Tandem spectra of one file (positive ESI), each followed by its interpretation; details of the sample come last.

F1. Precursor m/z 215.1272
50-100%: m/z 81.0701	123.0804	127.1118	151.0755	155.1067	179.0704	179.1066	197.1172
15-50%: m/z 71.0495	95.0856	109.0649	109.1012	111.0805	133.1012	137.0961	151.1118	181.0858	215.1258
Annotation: Ion C11H19O4+, likely [M+H]+ of C11H18O4; structure open. Confidence 0.96. Eluted at 2.0 min.
Annotated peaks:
- 71.0495: C4H7O+
- 81.0701: C6H9+
- 95.0856: C7H11+
- 109.0649: C7H9O+
- 109.1012: C8H13+
- 111.0805: C7H11O+
- 127.1118: C8H15O+
- 137.0961: C9H13O+
- 151.0755: C9H11O2+
- 151.1118: C10H15O+
- 155.1067: C9H15O2+
- 179.1066: C11H15O2+
- 181.0858: C10H13O3+
- 197.1172: C11H17O3+
- 215.1258: C11H19O4+ (precursor)

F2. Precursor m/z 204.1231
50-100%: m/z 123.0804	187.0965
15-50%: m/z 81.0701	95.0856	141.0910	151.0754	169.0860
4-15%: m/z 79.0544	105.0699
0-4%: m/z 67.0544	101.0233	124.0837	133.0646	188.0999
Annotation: Ion formula C9H18NO4+; adduct and structure open. Confidence 1.00. Eluted at 2.0 min.
Annotated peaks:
- 79.0544: C6H7+
- 81.0701: C6H9+
- 95.0856: C7H11+
- 105.0699: C8H9+
- 141.0910: C8H13O2+
- 151.0754: C9H11O2+
- 169.0860: C9H13O3+
- 187.0965: C9H15O4+

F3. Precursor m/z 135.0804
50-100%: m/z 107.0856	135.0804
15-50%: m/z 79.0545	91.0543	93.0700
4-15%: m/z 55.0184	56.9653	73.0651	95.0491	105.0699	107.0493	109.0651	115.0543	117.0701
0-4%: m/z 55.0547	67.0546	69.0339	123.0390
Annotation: Ion formula C9H11O+; adduct and structure open. Confidence 1.00. Eluted at 2.0 min.
Annotated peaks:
- 55.0184: C3H3O+
- 67.0546: C5H7+
- 69.0339: C4H5O+
- 79.0545: C6H7+
- 91.0543: C7H7+
- 93.0700: C7H9+
- 95.0491: C6H7O+
- 105.0699: C8H9+
- 107.0493: C7H7O+
- 107.0856: C8H11+
- 109.0651: C7H9O+
- 117.0701: C9H9+

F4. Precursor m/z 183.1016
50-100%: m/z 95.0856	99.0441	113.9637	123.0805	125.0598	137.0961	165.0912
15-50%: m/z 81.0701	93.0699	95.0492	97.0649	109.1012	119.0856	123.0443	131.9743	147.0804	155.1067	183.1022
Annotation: Ion formula C10H15O3+; adduct and structure open. Confidence 1.00. Eluted at 2.0 min.
Annotated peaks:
- 81.0701: C6H9+
- 93.0699: C7H9+
- 95.0492: C6H7O+
- 95.0856: C7H11+
- 97.0649: C6H9O+
- 99.0441: C5H7O2+
- 109.1012: C8H13+
- 119.0856: C9H11+
- 123.0443: C7H7O2+
- 125.0598: C7H9O2+
- 137.0961: C9H13O+
- 147.0804: C10H11O+
- 155.1067: C9H15O2+
- 165.0912: C10H13O2+
- 183.1022: C10H15O3+ (precursor)

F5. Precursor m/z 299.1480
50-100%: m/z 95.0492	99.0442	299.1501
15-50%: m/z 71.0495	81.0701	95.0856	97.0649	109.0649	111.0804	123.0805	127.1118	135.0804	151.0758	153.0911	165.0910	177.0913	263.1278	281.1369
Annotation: Best ion formula, uncertain: C15H23O6+. Confidence 0.78. Eluted at 2.0 min.
Annotated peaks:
- 71.0495: C4H7O+
- 81.0701: C6H9+
- 95.0492: C6H7O+
- 95.0856: C7H11+
- 97.0649: C6H9O+
- 99.0442: C5H7O2+
- 109.0649: C7H9O+
- 111.0804: C7H11O+
- 127.1118: C8H15O+
- 151.0758: C9H11O2+
- 153.0911: C9H13O2+
- 165.0910: C10H13O2+
- 177.0913: C11H13O2+
- 263.1278: C15H19O4+
- 299.1501: C15H23O6+ (precursor)

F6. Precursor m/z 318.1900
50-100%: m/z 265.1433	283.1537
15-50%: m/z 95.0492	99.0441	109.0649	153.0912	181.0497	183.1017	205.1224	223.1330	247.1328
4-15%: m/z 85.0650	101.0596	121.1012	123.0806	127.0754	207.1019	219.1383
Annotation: Ion C15H28NO6+, likely [M+NH4]+ of C15H24O6; structure open. Confidence 0.97. Eluted at 2.1 min.
Annotated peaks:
- 85.0650: C5H9O+
- 95.0492: C6H7O+
- 99.0441: C5H7O2+
- 101.0596: C5H9O2+
- 109.0649: C7H9O+
- 127.0754: C7H11O2+
- 153.0912: C9H13O2+
- 183.1017: C10H15O3+
- 205.1224: C13H17O2+
- 207.1019: C12H15O3+
- 219.1383: C14H19O2+
- 223.1330: C13H19O3+
- 247.1328: C15H19O3+
- 265.1433: C15H21O4+
- 283.1537: C15H23O5+

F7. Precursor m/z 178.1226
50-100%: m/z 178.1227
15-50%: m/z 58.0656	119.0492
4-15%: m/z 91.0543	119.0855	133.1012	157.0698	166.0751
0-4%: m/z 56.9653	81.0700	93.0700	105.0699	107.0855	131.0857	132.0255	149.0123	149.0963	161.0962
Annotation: Ion formula C11H16NO+; adduct and structure open. Confidence 1.00. Eluted at 2.1 min.
Candidates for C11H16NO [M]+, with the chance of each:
- (2-formylphenyl)methyl-trimethylazanium, C[N+](C)(C)Cc1ccccc1C=O: 0.16
- trimethyl(phenacyl)azanium, C[N+](C)(C)CC(=O)c1ccccc1: 0.09
- (3-formylphenyl)methyl-trimethylazanium, C[N+](C)(C)Cc1cccc(C=O)c1: 0.06
- other: 0.69
Annotated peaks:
- 58.0656: C3H8N+
- 81.0700: C6H9+
- 91.0543: C7H7+
- 93.0700: C7H9+
- 105.0699: C8H9+
- 107.0855: C8H11+
- 119.0492: C8H7O+
- 119.0855: C9H11+
- 131.0857: C10H11+
- 161.0962: C11H13O+
- 178.1227: C11H16NO+ (precursor)

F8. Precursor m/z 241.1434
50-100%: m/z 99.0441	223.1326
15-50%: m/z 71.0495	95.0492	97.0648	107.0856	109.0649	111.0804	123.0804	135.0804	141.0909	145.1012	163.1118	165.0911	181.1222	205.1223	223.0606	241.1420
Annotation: Ion formula C13H21O4+; adduct and structure open. Confidence 0.99. Eluted at 2.1 min.
Annotated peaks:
- 71.0495: C4H7O+
- 95.0492: C6H7O+
- 97.0648: C6H9O+
- 99.0441: C5H7O2+
- 107.0856: C8H11+
- 109.0649: C7H9O+
- 111.0804: C7H11O+
- 141.0909: C8H13O2+
- 145.1012: C11H13+
- 163.1118: C11H15O+
- 165.0911: C10H13O2+
- 181.1222: C11H17O2+
- 205.1223: C13H17O2+
- 223.1326: C13H19O3+
- 241.1420: C13H21O4+ (precursor)

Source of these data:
Sample origin: Homo sapiens
Acquired on: Q Exactive
This injection: extract: ethanol-water (9:1); method: C18 positive ESI, Q Exactive; material: vagina; clinical group: healthy
Title: Amerindians UrbanizationGradient
